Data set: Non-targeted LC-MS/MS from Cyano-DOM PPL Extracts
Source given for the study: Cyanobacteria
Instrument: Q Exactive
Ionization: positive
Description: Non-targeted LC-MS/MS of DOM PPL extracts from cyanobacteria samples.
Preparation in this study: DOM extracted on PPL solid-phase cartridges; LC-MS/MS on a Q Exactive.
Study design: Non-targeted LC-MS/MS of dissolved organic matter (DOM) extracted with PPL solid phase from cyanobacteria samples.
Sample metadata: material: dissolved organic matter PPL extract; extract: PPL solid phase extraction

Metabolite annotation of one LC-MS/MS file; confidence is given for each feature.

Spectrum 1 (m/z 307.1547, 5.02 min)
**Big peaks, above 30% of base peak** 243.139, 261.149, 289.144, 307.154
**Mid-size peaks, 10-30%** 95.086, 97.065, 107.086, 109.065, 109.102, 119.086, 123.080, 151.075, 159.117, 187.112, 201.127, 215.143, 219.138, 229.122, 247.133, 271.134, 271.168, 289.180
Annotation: Ion formula C17H23O5+; adduct and structure open.
Assigned peaks: 307.154 precursor; 289.144 C17H21O4+; 271.134 C17H19O3+; 261.149 C16H21O3+; 247.133 C15H19O3+; 243.139 C16H19O2+; 229.122 C15H17O2+; 219.138 C14H19O2+; 215.143 C15H19O+; 201.127 C14H17O+; 187.112 C13H15O+; 159.117 C12H15+; 151.075 C9H11O2+; 123.080 C8H11O+; 119.086 C9H11+; 109.102 C8H13+; 109.065 C7H9O+; 107.086 C8H11+; 97.065 C6H9O+; 95.086 C7H11+

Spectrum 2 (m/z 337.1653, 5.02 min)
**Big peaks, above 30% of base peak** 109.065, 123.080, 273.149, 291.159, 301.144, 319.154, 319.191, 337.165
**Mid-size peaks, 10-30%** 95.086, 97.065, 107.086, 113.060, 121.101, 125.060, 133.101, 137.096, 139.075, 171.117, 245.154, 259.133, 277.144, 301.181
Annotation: Ion formula C18H25O6+; adduct and structure open.
Assigned peaks: 337.165 precursor; 319.154 C18H23O5+; 301.144 C18H21O4+; 291.159 C17H23O4+; 277.144 C16H21O4+; 273.149 C17H21O3+; 259.133 C16H19O3+; 245.154 C16H21O2+; 171.117 C13H15+; 139.075 C8H11O2+; 137.096 C9H13O+; 125.060 C7H9O2+; 123.080 C8H11O+; 121.101 C9H13+; 113.060 C6H9O2+; 109.065 C7H9O+; 107.086 C8H11+; 97.065 C6H9O+; 95.086 C7H11+

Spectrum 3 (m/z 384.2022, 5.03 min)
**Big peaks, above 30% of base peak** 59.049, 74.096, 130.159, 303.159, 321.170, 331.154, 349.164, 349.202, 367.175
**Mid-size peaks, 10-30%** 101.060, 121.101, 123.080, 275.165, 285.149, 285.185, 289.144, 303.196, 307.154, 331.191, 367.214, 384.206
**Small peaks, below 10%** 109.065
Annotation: Ion formula C19H30NO7+; adduct and structure open.
Assigned peaks: 384.206 precursor; 367.175 C19H27O7+; 349.164 C19H25O6+; 331.154 C19H23O5+; 321.170 C18H25O5+; 307.154 C17H23O5+; 303.159 C18H23O4+; 289.144 C17H21O4+; 285.149 C18H21O3+; 275.165 C17H23O3+; 123.080 C8H11O+; 121.101 C9H13+; 109.065 C7H9O+; 101.060 C5H9O2+; 59.049 C3H7O+

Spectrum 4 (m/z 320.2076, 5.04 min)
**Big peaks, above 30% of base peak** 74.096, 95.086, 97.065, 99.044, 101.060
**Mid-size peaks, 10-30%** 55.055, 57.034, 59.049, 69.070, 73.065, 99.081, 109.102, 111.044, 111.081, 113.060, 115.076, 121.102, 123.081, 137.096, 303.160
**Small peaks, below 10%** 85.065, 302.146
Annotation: Ion formula C15H30NO6+; adduct and structure open.
Assigned peaks: 137.096 C9H13O+; 123.081 C8H11O+; 121.102 C9H13+; 115.076 C6H11O2+; 113.060 C6H9O2+; 111.081 C7H11O+; 111.044 C6H7O2+; 109.102 C8H13+; 101.060 C5H9O2+; 99.081 C6H11O+; 99.044 C5H7O2+; 97.065 C6H9O+; 95.086 C7H11+; 85.065 C5H9O+; 73.065 C4H9O+; 69.070 C5H9+; 59.049 C3H7O+; 57.034 C3H5O+; 55.055 C4H7+

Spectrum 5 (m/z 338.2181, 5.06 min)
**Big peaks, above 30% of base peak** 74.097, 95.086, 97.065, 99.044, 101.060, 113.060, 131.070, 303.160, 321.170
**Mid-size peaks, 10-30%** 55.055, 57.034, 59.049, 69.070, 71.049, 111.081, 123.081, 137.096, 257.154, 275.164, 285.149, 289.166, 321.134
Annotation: Ion formula C15H32NO7+; adduct and structure open.
Assigned peaks: 289.166 C14H25O6+; 137.096 C9H13O+; 131.070 C6H11O3+; 123.081 C8H11O+; 113.060 C6H9O2+; 111.081 C7H11O+; 101.060 C5H9O2+; 99.044 C5H7O2+; 97.065 C6H9O+; 95.086 C7H11+; 71.049 C4H7O+; 69.070 C5H9+; 59.049 C3H7O+; 57.034 C3H5O+; 55.055 C4H7+

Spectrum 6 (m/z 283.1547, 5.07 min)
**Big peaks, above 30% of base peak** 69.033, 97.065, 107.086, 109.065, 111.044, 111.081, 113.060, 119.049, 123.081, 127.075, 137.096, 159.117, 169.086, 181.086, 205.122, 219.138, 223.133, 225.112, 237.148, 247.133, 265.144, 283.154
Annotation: Ion formula C15H23O5+; adduct and structure open.
Assigned peaks: 283.154 precursor; 265.144 C15H21O4+; 247.133 C15H19O3+; 237.148 C14H21O3+; 225.112 C12H17O4+; 223.133 C13H19O3+; 219.138 C14H19O2+; 205.122 C13H17O2+; 181.086 C10H13O3+; 169.086 C9H13O3+; 159.117 C12H15+; 137.096 C9H13O+; 127.075 C7H11O2+; 123.081 C8H11O+; 119.049 C8H7O+; 113.060 C6H9O2+; 111.081 C7H11O+; 111.044 C6H7O2+; 109.065 C7H9O+; 107.086 C8H11+; 97.065 C6H9O+; 69.033 C4H5O+

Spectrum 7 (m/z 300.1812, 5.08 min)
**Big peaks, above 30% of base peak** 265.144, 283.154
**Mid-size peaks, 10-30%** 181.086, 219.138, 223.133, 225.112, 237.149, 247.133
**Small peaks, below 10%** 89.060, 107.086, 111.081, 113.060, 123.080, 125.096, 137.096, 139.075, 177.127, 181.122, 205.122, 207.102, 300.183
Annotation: Likely formula C15H22O5 ([M+NH4]+, ion C15H26NO5+).
Assigned peaks: 300.183 precursor; 283.154 C15H23O5+; 265.144 C15H21O4+; 247.133 C15H19O3+; 237.149 C14H21O3+; 225.112 C12H17O4+; 223.133 C13H19O3+; 219.138 C14H19O2+; 207.102 C12H15O3+; 205.122 C13H17O2+; 181.122 C11H17O2+; 181.086 C10H13O3+; 177.127 C12H17O+; 139.075 C8H11O2+; 137.096 C9H13O+; 125.096 C8H13O+; 123.080 C8H11O+; 113.060 C6H9O2+; 111.081 C7H11O+; 107.086 C8H11+; 89.060 C4H9O2+

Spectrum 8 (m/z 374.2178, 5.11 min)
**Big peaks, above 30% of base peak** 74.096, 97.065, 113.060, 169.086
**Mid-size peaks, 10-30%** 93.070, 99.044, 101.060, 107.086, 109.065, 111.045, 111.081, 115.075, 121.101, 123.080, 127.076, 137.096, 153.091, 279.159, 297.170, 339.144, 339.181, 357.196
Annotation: Ion formula C18H32NO7+; adduct and structure open.
Assigned peaks: 339.181 C18H27O6+; 297.170 C16H25O5+; 279.159 C16H23O4+; 169.086 C9H13O3+; 153.091 C9H13O2+; 137.096 C9H13O+; 127.076 C7H11O2+; 123.080 C8H11O+; 121.101 C9H13+; 115.075 C6H11O2+; 113.060 C6H9O2+; 111.081 C7H11O+; 111.045 C6H7O2+; 109.065 C7H9O+; 107.086 C8H11+; 101.060 C5H9O2+; 99.044 C5H7O2+; 97.065 C6H9O+; 93.070 C7H9+

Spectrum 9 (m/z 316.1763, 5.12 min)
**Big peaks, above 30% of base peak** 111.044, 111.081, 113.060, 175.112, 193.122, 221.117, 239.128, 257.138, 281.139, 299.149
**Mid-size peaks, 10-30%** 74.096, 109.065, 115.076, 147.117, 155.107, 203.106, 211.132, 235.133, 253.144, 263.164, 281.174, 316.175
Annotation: Ion formula C15H26NO6+; adduct and structure open.
Assigned peaks: 316.175 precursor; 299.149 C15H23O6+; 281.139 C15H21O5+; 257.138 C13H21O5+; 253.144 C14H21O4+; 239.128 C13H19O4+; 235.133 C14H19O3+; 221.117 C13H17O3+; 211.132 C12H19O3+; 203.106 C13H15O2+; 193.122 C12H17O2+; 175.112 C12H15O+; 155.107 C9H15O2+; 147.117 C11H15+; 115.076 C6H11O2+; 113.060 C6H9O2+; 111.081 C7H11O+; 111.044 C6H7O2+; 109.065 C7H9O+

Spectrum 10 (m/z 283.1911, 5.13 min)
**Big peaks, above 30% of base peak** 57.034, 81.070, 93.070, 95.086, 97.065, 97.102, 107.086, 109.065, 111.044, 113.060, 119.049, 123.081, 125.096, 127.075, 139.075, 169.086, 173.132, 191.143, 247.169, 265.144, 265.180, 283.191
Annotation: Likely formula C16H26O4 ([M+H]+, ion C16H27O4+).
Assigned peaks: 283.191 precursor; 265.180 C16H25O3+; 247.169 C16H23O2+; 191.143 C13H19O+; 173.132 C13H17+; 169.086 C9H13O3+; 139.075 C8H11O2+; 127.075 C7H11O2+; 125.096 C8H13O+; 123.081 C8H11O+; 119.049 C8H7O+; 113.060 C6H9O2+; 111.044 C6H7O2+; 109.065 C7H9O+; 107.086 C8H11+; 97.102 C7H13+; 97.065 C6H9O+; 95.086 C7H11+; 93.070 C7H9+; 81.070 C6H9+; 57.034 C3H5O+

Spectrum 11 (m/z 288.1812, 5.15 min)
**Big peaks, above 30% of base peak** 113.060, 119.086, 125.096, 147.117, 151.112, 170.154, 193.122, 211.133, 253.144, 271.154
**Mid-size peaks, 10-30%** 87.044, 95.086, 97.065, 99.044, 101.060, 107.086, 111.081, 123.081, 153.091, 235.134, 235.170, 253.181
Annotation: Ion formula C14H26NO5+; adduct and structure open.
Assigned peaks: 271.154 C14H23O5+; 253.144 C14H21O4+; 235.134 C14H19O3+; 211.133 C12H19O3+; 193.122 C12H17O2+; 170.154 C10H20NO+; 153.091 C9H13O2+; 151.112 C10H15O+; 147.117 C11H15+; 125.096 C8H13O+; 123.081 C8H11O+; 119.086 C9H11+; 113.060 C6H9O2+; 111.081 C7H11O+; 107.086 C8H11+; 101.060 C5H9O2+; 99.044 C5H7O2+; 97.065 C6H9O+; 95.086 C7H11+; 87.044 C4H7O2+

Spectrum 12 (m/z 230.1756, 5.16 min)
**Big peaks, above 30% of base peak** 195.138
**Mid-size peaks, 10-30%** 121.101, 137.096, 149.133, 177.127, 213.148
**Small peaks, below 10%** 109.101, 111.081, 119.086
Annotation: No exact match. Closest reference: 2-((1S)-1-Hydroxypentyl)-4-methoxy-2,3-dihydropyran-6-one, CCCCC(O)C1CC(OC)=CC(=O)O1 ([M+NH4]+ 232.1543), shifted by -1.9793 (+CH2 -O). That gives C12H20O3 ([M+NH4]+). The scaffold is a hypothesis.
Assigned peaks: 213.148 C12H21O3+; 195.138 C12H19O2+; 177.127 C12H17O+; 149.133 C11H17+; 137.096 C9H13O+; 121.101 C9H13+; 119.086 C9H11+; 111.081 C7H11O+; 109.101 C8H13+

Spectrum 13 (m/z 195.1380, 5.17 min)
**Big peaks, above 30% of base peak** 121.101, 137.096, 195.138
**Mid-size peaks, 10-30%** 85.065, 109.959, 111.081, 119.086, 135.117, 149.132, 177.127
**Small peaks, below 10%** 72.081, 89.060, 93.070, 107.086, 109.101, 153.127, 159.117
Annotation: Ion formula C12H19O2+; adduct and structure open.
Assigned peaks: 195.138 precursor; 177.127 C12H17O+; 159.117 C12H15+; 153.127 C10H17O+; 149.132 C11H17+; 137.096 C9H13O+; 135.117 C10H15+; 121.101 C9H13+; 119.086 C9H11+; 111.081 C7H11O+; 109.101 C8H13+; 107.086 C8H11+; 93.070 C7H9+; 85.065 C5H9O+

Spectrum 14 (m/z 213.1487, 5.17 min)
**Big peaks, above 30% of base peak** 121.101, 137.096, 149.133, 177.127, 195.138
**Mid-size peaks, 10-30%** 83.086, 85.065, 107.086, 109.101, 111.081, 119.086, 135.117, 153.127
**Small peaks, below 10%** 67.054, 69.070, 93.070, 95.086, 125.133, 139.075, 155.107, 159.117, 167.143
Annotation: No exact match. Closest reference: 2-((1S)-1-Hydroxypentyl)-4-methoxy-2,3-dihydropyran-6-one, CCCCC(O)C1CC(OC)=CC(=O)O1 ([M+H]+ 215.1278), shifted by -1.9793 (+CH2 -O). Likely C12H20O3, observed as [M+H]+. The scaffold is a hypothesis. Co-elutes with 12, which gives this ion as a fragment: possibly formed in the source.
Assigned peaks: 195.138 C12H19O2+; 177.127 C12H17O+; 167.143 C11H19O+; 155.107 C9H15O2+; 153.127 C10H17O+; 149.133 C11H17+; 139.075 C8H11O2+; 137.096 C9H13O+; 135.117 C10H15+; 121.101 C9H13+; 119.086 C9H11+; 111.081 C7H11O+; 109.101 C8H13+; 107.086 C8H11+; 95.086 C7H11+; 93.070 C7H9+; 85.065 C5H9O+; 83.086 C6H11+; 69.070 C5H9+; 67.054 C5H7+

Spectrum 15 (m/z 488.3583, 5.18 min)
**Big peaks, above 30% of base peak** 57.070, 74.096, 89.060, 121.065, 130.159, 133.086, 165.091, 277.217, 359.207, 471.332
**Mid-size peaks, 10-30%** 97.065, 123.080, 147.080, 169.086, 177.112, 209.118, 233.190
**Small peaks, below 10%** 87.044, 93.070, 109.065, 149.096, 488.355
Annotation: Ion formula C26H50NO7+; adduct and structure open. Class: Benzene and substituted derivatives.
Assigned peaks: 488.355 precursor; 471.332 C26H47O7+; 359.207 C18H31O7+; 233.190 C16H25O+; 209.118 C12H17O3+; 169.086 C9H13O3+; 165.091 C10H13O2+; 149.096 C10H13O+; 147.080 C10H11O+; 123.080 C8H11O+; 121.065 C8H9O+; 109.065 C7H9O+; 97.065 C6H9O+; 93.070 C7H9+; 87.044 C4H7O2+; 57.070 C4H9+

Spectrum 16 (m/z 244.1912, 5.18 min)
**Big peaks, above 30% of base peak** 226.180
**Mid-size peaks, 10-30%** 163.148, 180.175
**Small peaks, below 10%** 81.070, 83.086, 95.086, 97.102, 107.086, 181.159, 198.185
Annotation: Likely formula C13H25NO3 ([M+H]+, ion C13H26NO3+). Class: Fatty Acyls.
Assigned peaks: 226.180 C13H24NO2+; 198.185 C12H24NO+; 181.159 C12H21O+; 180.175 C12H22N+; 163.148 C12H19+; 107.086 C8H11+; 97.102 C7H13+; 95.086 C7H11+; 83.086 C6H11+; 81.070 C6H9+
Ranked candidates for C13H25NO3 [M+H]+: 13-amino-13-oxotridecanoic acid, NC(=O)CCCCCCCCCCCC(=O)O (in silico), p=21%; other, p=79%

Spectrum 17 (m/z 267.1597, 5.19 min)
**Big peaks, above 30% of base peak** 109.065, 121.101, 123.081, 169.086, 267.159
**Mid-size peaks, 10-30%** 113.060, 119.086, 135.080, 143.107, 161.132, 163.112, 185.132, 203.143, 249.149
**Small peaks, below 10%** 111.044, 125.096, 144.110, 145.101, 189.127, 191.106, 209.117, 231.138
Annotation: Ion formula C15H23O4+; adduct and structure open.
Assigned peaks: 267.159 precursor; 249.149 C15H21O3+; 231.138 C15H19O2+; 209.117 C12H17O3+; 203.143 C14H19O+; 191.106 C12H15O2+; 189.127 C13H17O+; 185.132 C14H17+; 169.086 C9H13O3+; 163.112 C11H15O+; 161.132 C12H17+; 145.101 C11H13+; 143.107 C8H15O2+; 135.080 C9H11O+; 125.096 C8H13O+; 123.081 C8H11O+; 121.101 C9H13+; 119.086 C9H11+; 113.060 C6H9O2+; 111.044 C6H7O2+; 109.065 C7H9O+

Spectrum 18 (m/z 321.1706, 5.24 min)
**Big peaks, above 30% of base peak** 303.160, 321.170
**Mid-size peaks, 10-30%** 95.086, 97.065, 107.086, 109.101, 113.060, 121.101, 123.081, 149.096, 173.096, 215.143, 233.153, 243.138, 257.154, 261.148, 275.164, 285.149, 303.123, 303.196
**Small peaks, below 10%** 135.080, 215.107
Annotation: Likely formula C18H24O5 ([M+H]+, ion C18H25O5+).
Assigned peaks: 321.170 precursor; 303.160 C18H23O4+; 285.149 C18H21O3+; 275.164 C17H23O3+; 261.148 C16H21O3+; 257.154 C17H21O2+; 243.138 C16H19O2+; 233.153 C15H21O2+; 215.143 C15H19O+; 215.107 C14H15O2+; 173.096 C12H13O+; 149.096 C10H13O+; 135.080 C9H11O+; 123.081 C8H11O+; 121.101 C9H13+; 113.060 C6H9O2+; 109.101 C8H13+; 107.086 C8H11+; 97.065 C6H9O+; 95.086 C7H11+

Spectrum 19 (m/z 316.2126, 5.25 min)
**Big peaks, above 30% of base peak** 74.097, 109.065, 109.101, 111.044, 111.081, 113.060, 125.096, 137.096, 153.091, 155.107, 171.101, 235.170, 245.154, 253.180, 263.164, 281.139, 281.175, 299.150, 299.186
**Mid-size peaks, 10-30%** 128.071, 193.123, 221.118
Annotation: Ion formula C16H30NO5+; adduct and structure open.
Assigned peaks: 299.186 C16H27O5+; 281.175 C16H25O4+; 263.164 C16H23O3+; 253.180 C15H25O3+; 245.154 C16H21O2+; 235.170 C15H23O2+; 221.118 C13H17O3+; 171.101 C9H15O3+; 155.107 C9H15O2+; 153.091 C9H13O2+; 137.096 C9H13O+; 125.096 C8H13O+; 113.060 C6H9O2+; 111.081 C7H11O+; 111.044 C6H7O2+; 109.101 C8H13+; 109.065 C7H9O+

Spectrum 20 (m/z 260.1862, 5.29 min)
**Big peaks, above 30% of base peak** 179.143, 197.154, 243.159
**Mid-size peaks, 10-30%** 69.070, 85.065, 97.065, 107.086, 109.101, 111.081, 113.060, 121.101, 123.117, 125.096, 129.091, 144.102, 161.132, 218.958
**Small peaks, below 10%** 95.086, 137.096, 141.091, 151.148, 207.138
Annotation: Ion formula C13H26NO4+; adduct and structure open.
Assigned peaks: 243.159 C13H23O4+; 207.138 C13H19O2+; 197.154 C12H21O2+; 179.143 C12H19O+; 161.132 C12H17+; 151.148 C11H19+; 141.091 C8H13O2+; 137.096 C9H13O+; 129.091 C7H13O2+; 125.096 C8H13O+; 123.117 C9H15+; 121.101 C9H13+; 113.060 C6H9O2+; 111.081 C7H11O+; 109.101 C8H13+; 107.086 C8H11+; 97.065 C6H9O+; 95.086 C7H11+; 85.065 C5H9O+; 69.070 C5H9+
